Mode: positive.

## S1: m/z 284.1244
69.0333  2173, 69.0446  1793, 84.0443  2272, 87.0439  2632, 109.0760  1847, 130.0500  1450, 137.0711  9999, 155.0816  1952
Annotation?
Likely formula C12H17N3O5 ([M+H]+, ion C12H18N3O5+). Class: Carboxylic acids and derivatives. Estimated probability 0.98. RT = 141 s.
Structure candidates for C12H17N3O5 [M+H]+, most likely first: O=C(O)CCC(NC(=O)CCCn1cccn1)C(=O)O (in silico) (0.15); none of these (0.85)
Fragment ions: 155.0816 C7H11N2O2+; 137.0711 C7H9N2O+; 130.0500 C5H8NO3+; 109.0760 C6H9N2+; 87.0439 C4H7O2+; 84.0443 C4H6NO+; 69.0446 C3H5N2+; 69.0333 C4H5O+

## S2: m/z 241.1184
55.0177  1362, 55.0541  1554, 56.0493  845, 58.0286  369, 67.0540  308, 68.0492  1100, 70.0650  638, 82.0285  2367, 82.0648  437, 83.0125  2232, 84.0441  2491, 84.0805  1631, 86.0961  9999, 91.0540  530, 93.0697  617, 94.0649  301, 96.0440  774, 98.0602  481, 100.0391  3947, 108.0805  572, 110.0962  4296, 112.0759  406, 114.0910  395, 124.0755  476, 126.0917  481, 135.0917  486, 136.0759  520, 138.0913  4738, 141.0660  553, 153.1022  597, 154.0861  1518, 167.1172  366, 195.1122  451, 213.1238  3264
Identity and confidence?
The ion is C11H17N2O4+. Class: Carboxylic acids and derivatives. Estimated probability 0.99. RT = 143 s.
Fragment ions: 213.1238 C10H17N2O3+ (loss of CO); 195.1122 C10H15N2O2+ (loss of CH2O2); 154.0861 C8H12NO2+ (loss of C3H5NO2); 153.1022 C8H13N2O+ (loss of C3H4O3); 141.0660 C6H9N2O2+; 138.0913 C8H12NO+; 136.0759 C8H10NO+; 135.0917 C8H11N2+; 126.0917 C7H12NO+; 124.0755 C7H10NO+; 112.0759 C6H10NO+; 110.0962 C7H12N+; 108.0805 C7H10N+; 100.0391 C4H6NO2+; 98.0602 C5H8NO+; 96.0440 C5H6NO+; 93.0697 C7H9+; 91.0540 C7H7+; 86.0961 C5H12N+; 84.0805 C5H10N+; 84.0441 C4H6NO+; 83.0125 C4H3O2+; 82.0648 C5H8N+; 82.0285 C4H4NO+; 70.0650 C4H8N+; 68.0492 C4H6N+; 56.0493 C3H6N+; 55.0541 C4H7+; 55.0177 C3H3O+

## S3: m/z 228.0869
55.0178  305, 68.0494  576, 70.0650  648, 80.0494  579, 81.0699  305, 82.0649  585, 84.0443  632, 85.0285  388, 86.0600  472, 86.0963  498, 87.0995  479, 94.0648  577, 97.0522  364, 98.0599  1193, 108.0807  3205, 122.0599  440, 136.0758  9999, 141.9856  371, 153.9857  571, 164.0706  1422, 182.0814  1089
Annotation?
The ion is C10H14NO5+. Class: Carboxylic acids and derivatives. Estimated probability 1.00. RT = 145 s.
Fragment ions: 182.0814 C9H12NO3+ (loss of CH2O2); 164.0706 C9H10NO2+ (loss of CH2O2 + H2O); 136.0758 C8H10NO+ (loss of C2H4O4); 122.0599 C7H8NO+; 108.0807 C7H10N+; 98.0599 C5H8NO+; 94.0648 C6H8N+; 86.0600 C4H8NO+; 84.0443 C4H6NO+; 82.0649 C5H8N+; 80.0494 C5H6N+; 70.0650 C4H8N+; 68.0494 C4H6N+

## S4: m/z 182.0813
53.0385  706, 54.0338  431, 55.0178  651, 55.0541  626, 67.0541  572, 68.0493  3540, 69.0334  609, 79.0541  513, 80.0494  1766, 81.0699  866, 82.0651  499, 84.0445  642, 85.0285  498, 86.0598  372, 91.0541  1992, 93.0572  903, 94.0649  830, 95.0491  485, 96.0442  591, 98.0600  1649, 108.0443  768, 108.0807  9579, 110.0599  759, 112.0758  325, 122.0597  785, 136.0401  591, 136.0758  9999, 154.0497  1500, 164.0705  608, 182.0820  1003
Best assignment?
Likely formula C9H11NO3 ([M+H]+, ion C9H12NO3+). Estimated probability 0.82. RT = 145 s.
Fragment ions: 182.0820 C9H12NO3+ (precursor); 164.0705 C9H10NO2+ (loss of H2O); 154.0497 C7H8NO3+ (loss of C2H4); 136.0758 C8H10NO+ (loss of CH2O2); 136.0401 C7H6NO2+ (loss of C2H6O); 122.0597 C7H8NO+ (loss of C2H4O2); 110.0599 C6H8NO+ (loss of C3H4O2); 108.0807 C7H10N+ (loss of C2H2O3); 108.0443 C6H6NO+ (loss of C3H6O2); 98.0600 C5H8NO+ (loss of C4H4O2); 96.0442 C5H6NO+ (loss of C4H6O2); 95.0491 C6H7O+ (loss of C3H5NO2); 94.0649 C6H8N+ (loss of C3H4O3); 91.0541 C7H7+ (loss of C2H5NO3); 85.0285 C4H5O2+ (loss of C5H7NO); 84.0445 C4H6NO+ (loss of C5H6O2); 82.0651 C5H8N+; 81.0699 C6H9+; 80.0494 C5H6N+; 79.0541 C6H7+; 69.0334 C4H5O+; 68.0493 C4H6N+; 67.0541 C5H7+; 55.0541 C4H7+; 55.0178 C3H3O+; 54.0338 C3H4N+; 53.0385 C4H5+

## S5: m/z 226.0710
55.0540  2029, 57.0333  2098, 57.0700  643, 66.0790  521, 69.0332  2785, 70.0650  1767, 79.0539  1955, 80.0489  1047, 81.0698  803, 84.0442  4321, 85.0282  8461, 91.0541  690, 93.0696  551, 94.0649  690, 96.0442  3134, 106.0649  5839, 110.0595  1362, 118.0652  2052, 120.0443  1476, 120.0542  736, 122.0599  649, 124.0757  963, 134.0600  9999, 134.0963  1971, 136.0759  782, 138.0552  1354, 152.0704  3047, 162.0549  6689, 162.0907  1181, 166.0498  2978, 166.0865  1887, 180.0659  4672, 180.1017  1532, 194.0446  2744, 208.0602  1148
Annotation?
The ion is C10H12NO5+. Estimated probability 1.00. RT = 146 s.
Fragment ions: 208.0602 C10H10NO4+ (loss of H2O); 194.0446 C9H8NO4+ (loss of CH4O); 180.0659 C9H10NO3+ (loss of CH2O2); 166.0498 C8H8NO3+ (loss of C2H4O2); 162.0549 C9H8NO2+ (loss of CH2O2 + H2O); 152.0704 C8H10NO2+ (loss of C2H2O3); 138.0552 C7H8NO2+ (loss of C3H4O3); 136.0759 C8H10NO+ (loss of C2H2O4); 134.0600 C8H8NO+ (loss of C2H4O4); 124.0757 C7H10NO+; 122.0599 C7H8NO+; 120.0443 C7H6NO+; 118.0652 C8H8N+; 110.0595 C6H8NO+; 106.0649 C7H8N+; 96.0442 C5H6NO+; 94.0649 C6H8N+; 93.0696 C7H9+; 91.0541 C7H7+; 85.0282 C4H5O2+; 84.0442 C4H6NO+; 81.0698 C6H9+; 80.0489 C5H6N+; 79.0539 C6H7+; 70.0650 C4H8N+; 69.0332 C4H5O+; 57.0700 C4H9+; 57.0333 C3H5O+; 55.0540 C4H7+

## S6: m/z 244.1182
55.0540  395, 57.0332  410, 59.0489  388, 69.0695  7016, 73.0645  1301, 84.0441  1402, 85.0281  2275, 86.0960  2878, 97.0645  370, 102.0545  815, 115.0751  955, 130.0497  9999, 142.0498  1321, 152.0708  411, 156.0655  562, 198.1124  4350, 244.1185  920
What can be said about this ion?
Likely formula C11H17NO5 ([M+H]+, ion C11H18NO5+). Class: Carboxylic acids and derivatives. Estimated probability 0.72. RT = 147 s.
Fragment ions: 244.1185 C11H18NO5+ (precursor); 198.1124 C10H16NO3+ (loss of CH2O2); 156.0655 C7H10NO3+ (loss of C4H8O2); 152.0708 C8H10NO2+ (loss of C3H8O3); 142.0498 C6H8NO3+; 130.0497 C5H8NO3+; 115.0751 C6H11O2+; 102.0545 C4H8NO2+; 86.0960 C5H12N+; 85.0281 C4H5O2+; 84.0441 C4H6NO+; 73.0645 C4H9O+; 69.0695 C5H9+; 57.0332 C3H5O+

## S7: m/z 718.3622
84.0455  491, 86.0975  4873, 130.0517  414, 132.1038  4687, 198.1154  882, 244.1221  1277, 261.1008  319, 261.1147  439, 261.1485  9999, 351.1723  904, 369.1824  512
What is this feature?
Unassigned. RT = 148 s

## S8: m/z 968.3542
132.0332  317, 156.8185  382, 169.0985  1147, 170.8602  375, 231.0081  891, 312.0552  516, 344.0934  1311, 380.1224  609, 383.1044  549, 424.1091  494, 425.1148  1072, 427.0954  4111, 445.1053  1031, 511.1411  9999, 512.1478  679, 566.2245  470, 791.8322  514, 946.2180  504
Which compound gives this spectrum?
Unknown. RT = 150 s

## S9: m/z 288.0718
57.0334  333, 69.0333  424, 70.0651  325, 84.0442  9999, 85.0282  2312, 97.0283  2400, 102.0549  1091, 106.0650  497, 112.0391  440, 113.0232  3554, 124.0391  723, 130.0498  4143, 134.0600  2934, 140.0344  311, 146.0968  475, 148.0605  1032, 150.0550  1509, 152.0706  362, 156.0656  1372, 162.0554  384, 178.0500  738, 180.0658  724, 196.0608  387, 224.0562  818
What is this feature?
Best ion formula, uncertain: C11H14NO8+. Class: Carboxylic acids and derivatives. Estimated probability 0.81. RT = 151 s.
Fragment ions: 180.0658 C9H10NO3+; 178.0500 C9H8NO3+; 156.0656 C7H10NO3+; 150.0550 C8H8NO2+; 148.0605 C5H10NO4+; 134.0600 C8H8NO+; 130.0498 C5H8NO3+; 124.0391 C6H6NO2+; 113.0232 C5H5O3+; 112.0391 C5H6NO2+; 106.0650 C7H8N+; 102.0549 C4H8NO2+; 97.0283 C5H5O2+; 85.0282 C4H5O2+; 84.0442 C4H6NO+; 69.0333 C4H5O+

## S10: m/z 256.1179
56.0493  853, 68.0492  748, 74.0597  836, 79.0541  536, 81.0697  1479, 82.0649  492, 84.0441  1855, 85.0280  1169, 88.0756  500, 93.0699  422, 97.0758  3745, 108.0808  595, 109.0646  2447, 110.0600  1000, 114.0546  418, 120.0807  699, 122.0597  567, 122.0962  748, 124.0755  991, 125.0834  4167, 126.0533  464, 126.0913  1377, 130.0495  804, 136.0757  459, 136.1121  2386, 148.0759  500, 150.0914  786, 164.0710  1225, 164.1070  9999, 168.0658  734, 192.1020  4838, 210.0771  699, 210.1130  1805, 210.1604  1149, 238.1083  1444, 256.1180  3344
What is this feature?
Best ion formula, uncertain: C12H18NO5+. This ion alone may not settle the call. Estimated probability 0.88. RT = 152 s.
Fragment ions: 256.1180 C12H18NO5+ (precursor); 210.1130 C11H16NO3+ (loss of CH2O2); 192.1020 C11H14NO2+ (loss of CH2O2 + H2O); 168.0658 C8H10NO3+ (loss of C4H8O2); 164.1070 C10H14NO+ (loss of C2H4O4); 164.0710 C9H10NO2+ (loss of C3H8O3); 150.0914 C9H12NO+; 148.0759 C9H10NO+; 136.1121 C9H14N+; 136.0757 C8H10NO+; 130.0495 C5H8NO3+; 126.0913 C7H12NO+; 124.0755 C7H10NO+; 122.0962 C8H12N+; 122.0597 C7H8NO+; 120.0807 C8H10N+; 114.0546 C5H8NO2+; 110.0600 C6H8NO+; 109.0646 C7H9O+; 108.0808 C7H10N+; 93.0699 C7H9+; 88.0756 C4H10NO+; 85.0280 C4H5O2+; 84.0441 C4H6NO+; 82.0649 C5H8N+; 81.0697 C6H9+; 79.0541 C6H7+; 74.0597 C3H8NO+; 68.0492 C4H6N+; 56.0493 C3H6N+

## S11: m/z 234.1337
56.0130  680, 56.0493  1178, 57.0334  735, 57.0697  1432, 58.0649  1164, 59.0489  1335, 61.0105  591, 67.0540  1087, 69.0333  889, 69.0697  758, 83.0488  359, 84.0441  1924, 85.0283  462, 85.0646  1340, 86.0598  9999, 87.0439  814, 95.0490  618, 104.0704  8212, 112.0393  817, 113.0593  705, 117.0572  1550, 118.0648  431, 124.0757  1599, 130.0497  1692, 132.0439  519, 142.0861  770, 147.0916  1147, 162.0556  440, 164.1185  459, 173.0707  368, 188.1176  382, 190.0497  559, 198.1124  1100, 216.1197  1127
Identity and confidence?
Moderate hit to Hopantenic acid, CC(C)(CO)C(O)C(=O)NCCCC(=O)O; C10H19NO5 as [M+H]+. The formula is firmer than the structure. Compound class: Carboxylic acids and derivatives. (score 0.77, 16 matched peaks). RT = 153 s.
Fragment ions: 198.1124 C10H16NO3+ (loss of 2 H2O); 130.0497 C5H8NO3+; 113.0593 C6H9O2+; 112.0393 C5H6NO2+; 104.0704 C4H10NO2+; 95.0490 C6H7O+; 87.0439 C4H7O2+; 86.0598 C4H8NO+; 85.0646 C5H9O+; 84.0441 C4H6NO+; 83.0488 C5H7O+; 69.0697 C5H9+; 69.0333 C4H5O+; 67.0540 C5H7+; 59.0489 C3H7O+; 57.0697 C4H9+

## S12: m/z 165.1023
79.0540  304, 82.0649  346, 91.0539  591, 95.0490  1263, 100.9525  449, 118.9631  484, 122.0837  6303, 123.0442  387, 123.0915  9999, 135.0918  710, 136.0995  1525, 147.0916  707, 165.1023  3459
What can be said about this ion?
The ion is C9H13N2O+. Class: Diazines. Estimated probability 1.00. RT = 153 s.
Fragment ions: 165.1023 C9H13N2O+ (precursor); 147.0916 C9H11N2+ (loss of H2O); 136.0995 C8H12N2+•; 135.0918 C8H11N2+ (loss of CH2O); 123.0915 C7H11N2+ (loss of C2H2O); 122.0837 C7H10N2+•; 95.0490 C6H7O+ (loss of C3H6N2); 91.0539 C7H7+ (loss of C2H6N2O)

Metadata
Organism or sample type: Amycolatopsis japonicum
Instrument: Orbitrap ID-X
Preparation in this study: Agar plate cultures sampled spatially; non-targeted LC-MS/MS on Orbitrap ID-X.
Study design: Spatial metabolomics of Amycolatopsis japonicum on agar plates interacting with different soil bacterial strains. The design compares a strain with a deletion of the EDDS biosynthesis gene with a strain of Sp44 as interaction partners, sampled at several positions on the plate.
Setting: agar plate
Genotype: EDDS gene deletion mutant
Title: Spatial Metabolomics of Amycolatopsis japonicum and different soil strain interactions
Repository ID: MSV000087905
